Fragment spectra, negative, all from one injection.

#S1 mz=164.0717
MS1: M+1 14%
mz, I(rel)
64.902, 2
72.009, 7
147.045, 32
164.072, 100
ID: Ion C9H10NO2-, likely [M-H]- of C9H11NO2; structure open. Retention 4.1 min. Energy setting: 10.
Structure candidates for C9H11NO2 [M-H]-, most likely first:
- Phenylalanine, NC(Cc1ccccc1)C(=O)O (0.14)
- none of these (0.86)
Annotated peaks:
- m/z 164.072 C9H10NO2- (precursor)
- m/z 147.045 C9H7O2- (NH3 lost)
- m/z 72.009 C2H2NO2- (C7H8 lost)

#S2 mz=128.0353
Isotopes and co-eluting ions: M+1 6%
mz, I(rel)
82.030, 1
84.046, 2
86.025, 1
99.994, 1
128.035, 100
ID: The ion is C5H6NO3-. Retention 4.1 min. Energy setting: 20.
Annotated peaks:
- m/z 128.035 C5H6NO3- (precursor)
- m/z 86.025 C3H4NO2- (C2H2O lost)
- m/z 84.046 C4H6NO- (CO2 lost)
- m/z 82.030 C4H4NO- (CH2O2 lost)

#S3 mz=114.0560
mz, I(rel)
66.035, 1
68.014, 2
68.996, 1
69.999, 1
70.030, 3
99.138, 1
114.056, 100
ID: The ion is C5H8NO2-. Retention 4.1 min. Energy setting: 40.
Annotated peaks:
- m/z 114.056 C5H8NO2- (precursor)
- m/z 70.030 C3H4NO- (C2H4O lost)
- m/z 68.014 C3H2NO- (C2H6O lost)
- m/z 66.035 C4H4N- (CH4O2 lost)

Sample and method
Instrument: Thermo Orbitrap Exploris 120
Sample: run type: pooled QC; chromatography: HILIC; Atlantis Premier BEH Z-HILIC Column (2.1 × 100 mm, 1.7 μm); material: Tumor cells
Data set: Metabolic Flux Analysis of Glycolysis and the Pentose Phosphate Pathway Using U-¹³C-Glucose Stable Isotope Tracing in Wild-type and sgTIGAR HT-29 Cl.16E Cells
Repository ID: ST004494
